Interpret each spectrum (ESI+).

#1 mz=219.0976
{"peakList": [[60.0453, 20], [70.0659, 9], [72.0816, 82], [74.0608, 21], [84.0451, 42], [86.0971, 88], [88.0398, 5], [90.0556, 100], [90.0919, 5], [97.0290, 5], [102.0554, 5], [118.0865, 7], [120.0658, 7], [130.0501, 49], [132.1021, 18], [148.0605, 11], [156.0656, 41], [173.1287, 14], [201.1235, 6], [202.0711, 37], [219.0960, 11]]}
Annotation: C8H15N2O5+; most likely C8H14N2O5 as [M+H]+. No structure assigned. Class: Carboxylic acids and derivatives. Estimated probability 0.96. Observed at 7.9 min.
Candidates for C8H14N2O5 [M+H]+, with the chance of each: 0.19 CC(NC(=O)CCC(N)C(=O)O)C(=O)O; 0.81 not listed
Peaks: m/z 60.0453 C2H6NO+ loss of C6H9NO4; m/z 70.0659 C4H8N+ loss of C4H7NO5; m/z 72.0816 C4H10N+ loss of C4H5NO5; m/z 74.0608 C3H8NO+ loss of C5H7NO4; m/z 84.0451 C4H6NO+ loss of C4H9NO4; m/z 86.0971 C5H12N+ loss of C3H3NO5; m/z 88.0398 C3H6NO2+ loss of C5H9NO3; m/z 90.0556 C3H8NO2+ loss of C5H7NO3; m/z 90.0919 C4H12NO+ loss of C4H3NO4; m/z 97.0290 C5H5O2+ loss of C3H10N2O3; m/z 102.0554 C4H8NO2+ loss of C4H7NO3; m/z 118.0865 C5H12NO2+ loss of C3H3NO3; m/z 120.0658 C4H10NO3+ loss of C4H5NO2; m/z 130.0501 C5H8NO3+ loss of C3H7NO2; m/z 132.1021 C6H14NO2+ loss of C2HNO3; m/z 148.0605 C5H10NO4+ loss of C3H5NO; m/z 156.0656 C7H10NO3+ loss of CH5NO2; m/z 202.0711 C8H12NO5+ loss of NH3; m/z 219.0960 C8H15N2O5+ precursor

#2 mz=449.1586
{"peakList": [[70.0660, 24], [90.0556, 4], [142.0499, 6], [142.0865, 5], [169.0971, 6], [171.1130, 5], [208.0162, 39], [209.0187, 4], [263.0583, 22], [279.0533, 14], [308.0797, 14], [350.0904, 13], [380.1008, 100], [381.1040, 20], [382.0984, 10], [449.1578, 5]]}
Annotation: Level 3: related to the [M+H]+ ion of a known compound, Cn1cc(C2=NC(C)(C(=O)NC(C(=O)O)C3CCCN3)CO2)c2c(O)cc(Cl)cc21, with +CH2 (+14.0157 Da). Ion C21H26ClN4O5+, neutral C21H25ClN4O5. Treat the relationship as a lead only. Observed at 7.8 min.
Peaks: m/z 70.0660 C4H8N+; m/z 142.0865 C7H12NO2+; m/z 169.0971 C8H13N2O2+; m/z 171.1130 C8H15N2O2+; m/z 208.0162 C10H7ClNO2+; m/z 263.0583 C13H12ClN2O2+ loss of C8H14N2O3; m/z 279.0533 C13H12ClN2O3+ loss of C8H14N2O2; m/z 308.0797 C14H15ClN3O3+ loss of C7H11NO2; m/z 350.0904 C16H17ClN3O4+ loss of C5H9NO; m/z 380.1008 C17H19ClN3O5+ loss of C4H7N; m/z 449.1578 C21H26ClN4O5+ precursor

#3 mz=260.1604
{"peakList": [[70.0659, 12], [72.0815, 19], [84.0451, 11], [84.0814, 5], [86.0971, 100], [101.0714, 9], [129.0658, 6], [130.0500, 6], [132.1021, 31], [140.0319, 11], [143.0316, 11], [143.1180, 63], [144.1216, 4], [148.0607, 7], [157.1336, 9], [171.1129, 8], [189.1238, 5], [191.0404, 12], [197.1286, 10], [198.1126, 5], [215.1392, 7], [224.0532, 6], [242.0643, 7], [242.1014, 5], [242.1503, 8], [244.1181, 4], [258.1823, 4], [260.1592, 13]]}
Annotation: C11H22N3O4+; most likely C11H21N3O4 as [M+H]+. No structure assigned. Estimated probability 0.94. Observed at 7.9 min.
Candidates for C11H21N3O4 [M+H]+, with the chance of each: 0.11 Ala-Gly-Ile, CCC(C)C(NC(=O)CNC(=O)C(C)N)C(=O)O; 0.03 Ala-Gly-Leu, CC(C)CC(NC(=O)CNC(=O)C(C)N)C(=O)O; 0.86 not listed
Peaks: m/z 70.0659 C4H8N+ loss of C7H14N2O4; m/z 72.0815 C4H10N+ loss of C7H12N2O4; m/z 84.0451 C4H6NO+ loss of C7H16N2O3; m/z 84.0814 C5H10N+ loss of C6H12N2O4; m/z 86.0971 C5H12N+ loss of C6H10N2O4; m/z 101.0714 C4H9N2O+ loss of C7H13NO3; m/z 129.0658 C5H9N2O2+ loss of C6H13NO2; m/z 130.0500 C5H8NO3+ loss of C6H14N2O; m/z 132.1021 C6H14NO2+ loss of C5H8N2O2; m/z 143.1180 C7H15N2O+ loss of C4H7NO3; m/z 148.0607 C5H10NO4+ loss of C6H12N2; m/z 157.1336 C8H17N2O+ loss of C3H5NO3; m/z 171.1129 C8H15N2O2+ loss of C3H7NO2; m/z 189.1238 C8H17N2O3+ loss of C3H5NO; m/z 197.1286 C10H17N2O2+ loss of CH5NO2; m/z 198.1126 C10H16NO3+ loss of CH6N2O; m/z 215.1392 C10H19N2O3+ loss of CH3NO; m/z 242.1503 C11H20N3O3+ loss of H2O; m/z 260.1592 C11H22N3O4+ precursor

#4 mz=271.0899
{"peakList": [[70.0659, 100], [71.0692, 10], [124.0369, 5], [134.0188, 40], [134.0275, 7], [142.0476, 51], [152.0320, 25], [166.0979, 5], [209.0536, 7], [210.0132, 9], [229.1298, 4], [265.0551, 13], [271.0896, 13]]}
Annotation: Composition C9H16N2NaO6+; not identified further. Another ion of the same compound would help confirm this. Estimated probability 0.98. Observed at 8.0 min.
Peaks: m/z 70.0659 C4H8N+; m/z 124.0369 C4H7NNaO2+ loss of C5H9NO4; m/z 142.0476 C4H9NNaO3+ loss of C5H7NO3; m/z 152.0320 C5H7NNaO3+ loss of C4H9NO3; m/z 209.0536 C7H10N2NaO4+ loss of C2H6O2; m/z 271.0896 C9H16N2NaO6+ precursor

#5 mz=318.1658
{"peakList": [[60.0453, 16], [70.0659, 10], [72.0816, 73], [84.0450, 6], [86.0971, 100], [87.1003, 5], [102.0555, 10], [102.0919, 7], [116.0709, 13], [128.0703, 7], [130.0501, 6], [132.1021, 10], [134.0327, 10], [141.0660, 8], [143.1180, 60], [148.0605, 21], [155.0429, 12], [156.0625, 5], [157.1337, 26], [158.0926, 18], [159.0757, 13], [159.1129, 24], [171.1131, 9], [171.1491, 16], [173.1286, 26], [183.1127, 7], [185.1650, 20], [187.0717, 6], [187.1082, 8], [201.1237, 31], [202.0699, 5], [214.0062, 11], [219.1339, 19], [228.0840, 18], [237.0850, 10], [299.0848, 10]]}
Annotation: C13H24N3O6+; most likely C13H23N3O6 as [M+H]+. No structure assigned. Estimated probability 0.99. Observed at 7.9 min.
Candidates for C13H23N3O6 [M+H]+, with the chance of each: 0.07 Gly-Ile-Glu, CCC(C)C(NC(=O)CN)C(=O)NC(CCC(=O)O)C(=O)O; 0.05 Gly-Leu-Glu, CC(C)CC(NC(=O)CN)C(=O)NC(CCC(=O)O)C(=O)O; 0.04 Leu-Gly-Glu, CC(C)CC(N)C(=O)NCC(=O)NC(CCC(=O)O)C(=O)O; 0.84 not listed
Peaks: m/z 60.0453 C2H6NO+; m/z 70.0659 C4H8N+; m/z 72.0816 C4H10N+; m/z 84.0450 C4H6NO+; m/z 86.0971 C5H12N+; m/z 102.0555 C4H8NO2+; m/z 102.0919 C5H12NO+; m/z 116.0709 C5H10NO2+; m/z 128.0703 C6H10NO2+ loss of C7H14N2O4; m/z 130.0501 C5H8NO3+ loss of C8H16N2O3; m/z 132.1021 C6H14NO2+ loss of C7H10N2O4; m/z 141.0660 C6H9N2O2+ loss of C7H15NO4; m/z 143.1180 C7H15N2O+ loss of C6H9NO5; m/z 148.0605 C5H10NO4+ loss of C8H14N2O2; m/z 157.1337 C8H17N2O+ loss of C5H7NO5; m/z 158.0926 C6H12N3O2+ loss of C7H12O4; m/z 159.1129 C7H15N2O2+ loss of C6H9NO4; m/z 171.1131 C8H15N2O2+ loss of C5H9NO4; m/z 171.1491 C9H19N2O+ loss of C4H5NO5; m/z 173.1286 C8H17N2O2+ loss of C5H7NO4; m/z 183.1127 C9H15N2O2+ loss of C4H9NO4; m/z 185.1650 C10H21N2O+ loss of C3H3NO5; m/z 187.0717 C7H11N2O4+ loss of C6H13NO2; m/z 187.1082 C8H15N2O3+ loss of C5H9NO3; m/z 201.1237 C9H17N2O3+ loss of C4H7NO3; m/z 219.1339 C9H19N2O4+ loss of C4H5NO2

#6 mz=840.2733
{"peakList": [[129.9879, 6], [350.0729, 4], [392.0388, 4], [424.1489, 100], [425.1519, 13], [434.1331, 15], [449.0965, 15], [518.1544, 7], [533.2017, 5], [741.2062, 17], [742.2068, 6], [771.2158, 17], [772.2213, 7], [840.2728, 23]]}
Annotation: Unknown. Observed at 7.8 min.

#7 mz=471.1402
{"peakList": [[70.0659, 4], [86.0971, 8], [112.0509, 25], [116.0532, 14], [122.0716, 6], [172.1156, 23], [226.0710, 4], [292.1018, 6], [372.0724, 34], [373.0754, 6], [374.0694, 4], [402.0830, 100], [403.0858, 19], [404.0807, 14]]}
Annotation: C21H25ClN4NaO5+; most likely C21H25ClN4O5 as [M+Na]+. No structure assigned. Another ion of the same compound would help confirm this. Estimated probability 0.90. Observed at 7.8 min.
Peaks: m/z 70.0659 C4H8N+; m/z 86.0971 C5H12N+; m/z 112.0509 C4H6N3O+; m/z 122.0716 C6H8N3+; m/z 226.0710 C10H12NO5+; m/z 372.0724 C16H16ClN3NaO4+ loss of C5H9NO; m/z 402.0830 C17H18ClN3NaO5+ loss of C4H7N

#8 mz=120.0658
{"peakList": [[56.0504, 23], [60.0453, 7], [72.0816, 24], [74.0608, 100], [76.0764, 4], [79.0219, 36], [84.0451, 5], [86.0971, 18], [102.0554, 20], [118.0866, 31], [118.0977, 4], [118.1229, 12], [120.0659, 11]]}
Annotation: C4H10NO3+; most likely C4H9NO3 as [M+H]+. No structure assigned. Estimated probability 0.93. Observed at 7.9 min.
Candidates for C4H9NO3 [M+H]+, with the chance of each: 0.15 threonine, CC(O)C(N)C(=O)O; 0.06 alpha-Methylserine, CC(N)(CO)C(=O)O; 0.79 not listed
Peaks: m/z 56.0504 C3H6N+ loss of CH2O2 + H2O; m/z 60.0453 C2H6NO+ loss of C2H4O2; m/z 74.0608 C3H8NO+ loss of CH2O2; m/z 76.0764 C3H10NO+ loss of CO2; m/z 84.0451 C4H6NO+ loss of 2 H2O; m/z 102.0554 C4H8NO2+ loss of H2O; m/z 120.0659 C4H10NO3+ precursor

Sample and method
Species: Streptomyces nojiriensis
Acquired on: Q Exactive HF
Genotype: wild type
Material: culture extract
Genome: CP071139
Strain: JCM 3382
Title: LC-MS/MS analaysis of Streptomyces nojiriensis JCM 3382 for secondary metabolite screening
